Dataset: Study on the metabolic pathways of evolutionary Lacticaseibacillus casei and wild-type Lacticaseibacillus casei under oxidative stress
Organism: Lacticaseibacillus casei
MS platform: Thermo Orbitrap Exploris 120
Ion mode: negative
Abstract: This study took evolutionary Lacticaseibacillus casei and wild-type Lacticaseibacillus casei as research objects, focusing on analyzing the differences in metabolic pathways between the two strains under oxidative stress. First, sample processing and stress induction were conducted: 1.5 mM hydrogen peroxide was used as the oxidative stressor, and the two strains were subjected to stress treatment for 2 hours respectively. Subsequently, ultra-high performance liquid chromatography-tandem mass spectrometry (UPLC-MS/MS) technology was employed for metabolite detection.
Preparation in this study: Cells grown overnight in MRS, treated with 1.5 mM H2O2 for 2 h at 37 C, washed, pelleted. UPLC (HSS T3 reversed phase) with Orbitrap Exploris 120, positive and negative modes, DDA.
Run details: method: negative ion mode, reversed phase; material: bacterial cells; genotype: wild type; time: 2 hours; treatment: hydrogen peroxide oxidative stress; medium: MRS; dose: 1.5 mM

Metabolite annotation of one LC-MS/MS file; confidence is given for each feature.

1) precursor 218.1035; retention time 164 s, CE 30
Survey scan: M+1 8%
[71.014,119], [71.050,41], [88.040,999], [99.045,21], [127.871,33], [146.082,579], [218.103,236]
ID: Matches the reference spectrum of pantothenic acid. Formula C9H17NO5, ion [M-H]-, structure CC(C)(CO)C(O)C(=O)NCCC(=O)O. Belongs to Organic oxygen compounds / Organooxygen compounds.
Peaks: 71.014: C3H3O2- loss of C6H13NO3; 71.050: C4H7O- loss of C5H9NO4; 88.040: C3H6NO2- loss of C6H10O3; 99.045: C5H7O2- loss of C4H9NO3; 146.082: C6H12NO3- loss of C3H4O2; 218.103: precursor

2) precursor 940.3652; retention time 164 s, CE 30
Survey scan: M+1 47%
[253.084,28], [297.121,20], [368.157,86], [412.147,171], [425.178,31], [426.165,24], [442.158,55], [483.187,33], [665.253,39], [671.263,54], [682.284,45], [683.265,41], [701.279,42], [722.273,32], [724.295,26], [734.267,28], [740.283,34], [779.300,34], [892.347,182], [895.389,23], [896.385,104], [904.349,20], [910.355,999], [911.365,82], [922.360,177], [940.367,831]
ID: Unassigned.

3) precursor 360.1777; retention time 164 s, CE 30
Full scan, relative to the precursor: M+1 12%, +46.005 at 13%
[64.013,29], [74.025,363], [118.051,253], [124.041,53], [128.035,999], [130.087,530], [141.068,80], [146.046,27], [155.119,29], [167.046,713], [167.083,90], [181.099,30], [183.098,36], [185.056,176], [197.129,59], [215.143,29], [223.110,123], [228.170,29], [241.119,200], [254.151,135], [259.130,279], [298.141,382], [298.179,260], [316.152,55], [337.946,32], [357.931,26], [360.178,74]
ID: C15H26N3O7-; most likely C15H27N3O7 as [M-H]-. No structure assigned. Estimated probability 1.00.
Peaks: 74.025: C2H4NO2-; 118.051: C4H8NO3-; 124.041: C6H6NO2-; 128.035: C5H6NO3-; 130.087: C6H12NO2-; 141.068: C6H9N2O2-; 167.046: C7H7N2O3- loss of C8H19NO4; 167.083: C8H11N2O2- loss of C7H15NO5; 185.056: C7H9N2O4- loss of C8H17NO3; 197.129: C10H17N2O2- loss of C5H9NO5; 223.110: C11H15N2O3- loss of C4H11NO4; 241.119: C11H17N2O4- loss of C4H9NO3; 254.151: C12H20N3O3- loss of C3H6O4; 259.130: C11H19N2O5- loss of C4H7NO2; 298.141: C13H20N3O5- loss of C2H6O2; 316.152: C13H22N3O6- loss of C2H4O; 360.178: precursor

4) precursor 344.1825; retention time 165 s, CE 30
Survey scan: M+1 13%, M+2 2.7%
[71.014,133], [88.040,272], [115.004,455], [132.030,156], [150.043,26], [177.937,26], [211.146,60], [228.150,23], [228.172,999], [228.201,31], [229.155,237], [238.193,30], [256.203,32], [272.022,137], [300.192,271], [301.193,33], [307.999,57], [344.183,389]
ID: Ion formula C15H26N3O6-; adduct and structure open. Estimated probability 1.00.
Peaks: 71.014: C3H3O2-; 88.040: C3H6NO2-; 115.004: C4H3O4-; 132.030: C4H6NO4-; 211.146: C11H19N2O2- loss of C4H7NO4; 228.172: C11H22N3O2- loss of C4H4O4; 344.183: precursor

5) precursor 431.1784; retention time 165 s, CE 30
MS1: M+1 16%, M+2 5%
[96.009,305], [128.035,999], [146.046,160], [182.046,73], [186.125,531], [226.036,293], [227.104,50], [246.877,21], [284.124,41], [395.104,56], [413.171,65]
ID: Ion formula C17H27N4O9-; adduct and structure open. Class: Polypeptides. Estimated probability 1.00.
Peaks: 96.009: C4H2NO2-; 128.035: C5H6NO3-; 146.046: C5H8NO4-; 182.046: C8H8NO4-; 186.125: C8H16N3O2-; 226.036: C9H8NO6-; 227.104: C10H15N2O4-

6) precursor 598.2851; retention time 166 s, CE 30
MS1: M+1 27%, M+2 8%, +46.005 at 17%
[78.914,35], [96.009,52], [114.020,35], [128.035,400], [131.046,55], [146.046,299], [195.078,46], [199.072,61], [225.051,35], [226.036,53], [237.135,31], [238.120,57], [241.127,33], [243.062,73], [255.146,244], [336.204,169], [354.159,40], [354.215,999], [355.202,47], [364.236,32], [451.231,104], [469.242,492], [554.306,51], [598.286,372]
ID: C25H40N7O10-; most likely C25H41N7O10 as [M-H]-. No structure assigned. Class: Peptidomimetics. Estimated probability 0.99.
Candidates for C25H41N7O10 [M-H]-, with the chance of each: 0.14 CC(C)C(NC(=O)C(CCCCN)NC(=O)C1CCC(=O)N1)C(=O)NC(CC(N)=O)C(=O)NC(CCC(=O)O)C(=O)O (in silico); 0.86 none of these
Peaks: 96.009: C4H2NO2-; 128.035: C5H6NO3-; 131.046: C4H7N2O3-; 146.046: C5H8NO4-; 195.078: C9H11N2O3-; 226.036: C9H8NO6-; 238.120: C11H16N3O3-; 243.062: C9H11N2O6-; 255.146: C11H19N4O3-; 354.215: C16H28N5O4-; 355.202: C21H27N2O3-; 469.242: C20H33N6O7- loss of C5H7NO3; 598.286: precursor

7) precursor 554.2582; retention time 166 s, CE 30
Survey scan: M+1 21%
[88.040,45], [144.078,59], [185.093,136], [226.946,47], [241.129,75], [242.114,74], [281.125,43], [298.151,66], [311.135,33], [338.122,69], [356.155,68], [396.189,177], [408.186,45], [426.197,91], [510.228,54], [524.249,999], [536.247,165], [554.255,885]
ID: C23H36N7O9-; most likely C23H37N7O9 as [M-H]-. No structure assigned. Class: Polypeptides. Estimated probability 0.99.
Peaks: 88.040: C3H6NO2-; 144.078: C5H10N3O2-; 185.093: C8H13N2O3-; 241.129: C9H21O7-; 242.114: C10H16N3O4-; 338.122: C12H16N7O5-; 396.189: C17H26N5O6- loss of C6H10N2O3; 524.249: C22H34N7O8- loss of CH2O; 536.247: C23H34N7O8- loss of H2O; 554.255: precursor

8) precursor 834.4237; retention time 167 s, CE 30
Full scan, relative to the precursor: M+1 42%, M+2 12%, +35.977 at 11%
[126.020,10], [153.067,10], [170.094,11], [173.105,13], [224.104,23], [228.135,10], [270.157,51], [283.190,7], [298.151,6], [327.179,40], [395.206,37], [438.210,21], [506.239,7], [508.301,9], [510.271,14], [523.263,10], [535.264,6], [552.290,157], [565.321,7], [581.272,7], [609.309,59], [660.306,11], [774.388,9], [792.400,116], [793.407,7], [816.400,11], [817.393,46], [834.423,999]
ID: C35H56N13O11-; most likely C35H57N13O11 as [M-H]-. No structure assigned. Class: Polypeptides. Estimated probability 0.94.
Peaks: 126.020: C5H4NO3-; 153.067: C7H9N2O2-; 170.094: C7H12N3O2-; 173.105: C6H13N4O2-; 224.104: C10H14N3O3-; 228.135: C10H18N3O3-; 506.239: C23H28N11O3-; 660.306: C24H42N11O11- loss of C11H14N2; 792.400: C34H54N11O11- loss of CH2N2; 834.423: precursor

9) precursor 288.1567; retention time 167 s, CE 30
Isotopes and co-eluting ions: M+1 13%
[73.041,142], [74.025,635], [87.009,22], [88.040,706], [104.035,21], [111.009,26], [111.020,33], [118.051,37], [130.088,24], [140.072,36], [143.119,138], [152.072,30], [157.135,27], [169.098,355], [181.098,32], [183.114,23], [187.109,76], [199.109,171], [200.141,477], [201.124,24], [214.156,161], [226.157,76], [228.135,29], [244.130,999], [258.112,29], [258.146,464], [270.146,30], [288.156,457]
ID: C12H22N3O5-; most likely C12H23N3O5 as [M-H]-. No structure assigned. Estimated probability 0.99.
Peaks: 73.041: C2H5N2O-; 74.025: C2H4NO2-; 88.040: C3H6NO2-; 143.119: C7H15N2O- loss of C5H7NO4; 169.098: C8H13N2O2- loss of C4H9NO3; 187.109: C8H15N2O3- loss of C4H7NO2; 199.109: C9H15N2O3- loss of C3H7NO2; 200.141: C9H18N3O2- loss of C3H4O3; 214.156: C10H20N3O2- loss of C2H2O3; 226.157: C11H20N3O2- loss of CH2O3; 244.130: C10H18N3O4- loss of C2H4O; 258.146: C11H20N3O4- loss of CH2O; 288.156: precursor

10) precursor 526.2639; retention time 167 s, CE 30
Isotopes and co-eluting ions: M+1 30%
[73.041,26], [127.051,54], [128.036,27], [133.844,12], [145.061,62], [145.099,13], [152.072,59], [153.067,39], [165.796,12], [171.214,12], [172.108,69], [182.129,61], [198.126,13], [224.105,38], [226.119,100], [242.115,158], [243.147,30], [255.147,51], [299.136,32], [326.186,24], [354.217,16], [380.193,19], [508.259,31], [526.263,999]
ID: Ion formula C22H36N7O8-; adduct and structure open. Class: Polypeptides. Estimated probability 0.99.
Peaks: 73.041: C2H5N2O-; 127.051: C5H7N2O2-; 128.036: C5H6NO3-; 145.061: C5H9N2O3-; 145.099: C6H13N2O2-; 152.072: C8H10NO2-; 153.067: C7H9N2O2-; 172.108: C7H14N3O2-; 182.129: C9H16N3O-; 198.126: C9H16N3O2-; 224.105: C10H14N3O3-; 226.119: C10H16N3O3-; 243.147: C10H19N4O3-; 255.147: C11H19N4O3-; 299.136: C12H19N4O5-; 526.263: precursor

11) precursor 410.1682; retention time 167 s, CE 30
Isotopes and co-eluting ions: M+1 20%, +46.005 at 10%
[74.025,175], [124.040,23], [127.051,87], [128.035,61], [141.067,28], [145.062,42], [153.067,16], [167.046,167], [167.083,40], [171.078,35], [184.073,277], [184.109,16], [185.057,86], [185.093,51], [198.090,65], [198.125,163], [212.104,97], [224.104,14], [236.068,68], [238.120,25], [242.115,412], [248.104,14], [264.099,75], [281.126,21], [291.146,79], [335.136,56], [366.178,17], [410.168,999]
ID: C17H24N5O7-; most likely C17H25N5O7 as [M-H]-. No structure assigned. Class: Polypeptides. Estimated probability 0.98.
Candidates for C17H25N5O7 [M-H]-, with the chance of each: 0.19 CC(NC(=O)C1CCCN1C(=O)CNC(=O)C1CCC(=O)N1)C(=O)NCC(=O)O (in silico); 0.81 none of these
Peaks: 74.025: C2H4NO2-; 124.040: C6H6NO2-; 127.051: C5H7N2O2-; 128.035: C5H6NO3-; 141.067: C6H9N2O2-; 145.062: C5H9N2O3-; 167.046: C7H7N2O3-; 167.083: C8H11N2O2-; 171.078: C7H11N2O3-; 184.073: C7H10N3O3-; 185.057: C7H9N2O4-; 185.093: C8H13N2O3-; 198.090: C10H14O4-•; 198.125: C9H16N3O2-; 212.104: C9H14N3O3- loss of C8H10N2O4; 236.068: C10H10N3O4- loss of C7H14N2O3; 238.120: C11H16N3O3- loss of C6H8N2O4; 242.115: C10H16N3O4- loss of C7H8N2O3; 264.099: C12H14N3O4- loss of C5H10N2O3; 281.126: C12H17N4O4- loss of C5H7NO3; 335.136: C15H19N4O5- loss of C2H5NO2; 366.178: C16H24N5O5- loss of CO2; 410.168: precursor

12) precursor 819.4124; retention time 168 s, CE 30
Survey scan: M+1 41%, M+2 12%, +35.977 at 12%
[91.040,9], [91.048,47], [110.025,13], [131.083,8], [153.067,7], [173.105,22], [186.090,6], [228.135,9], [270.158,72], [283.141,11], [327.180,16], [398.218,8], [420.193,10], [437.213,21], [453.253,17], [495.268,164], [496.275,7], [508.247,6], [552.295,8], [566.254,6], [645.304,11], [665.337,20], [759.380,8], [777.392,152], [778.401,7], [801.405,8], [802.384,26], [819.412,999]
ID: C35H55N12O11-; most likely C35H56N12O11 as [M-H]-. No structure assigned. Class: Polypeptides. Estimated probability 0.94.
Peaks: 91.040: C3H7O3-; 110.025: C5H4NO2-; 131.083: C5H11N2O2-; 153.067: C7H9N2O2-; 173.105: C6H13N4O2-; 228.135: C10H18N3O3-; 270.158: C11H20N5O3-; 283.141: C12H19N4O4-; 327.180: C14H19N10-; 398.218: C20H32NO7-; 420.193: C24H26N3O4-; 453.253: C14H33N10O7-; 496.275: C19H34N11O5-; 552.295: C28H38N7O5-; 665.337: C28H45N10O9- loss of C7H10N2O2; 759.380: C34H51N10O10- loss of CH4N2O; 777.392: C34H53N10O11- loss of CH2N2; 802.384: C35H52N11O11- loss of NH3; 819.412: precursor
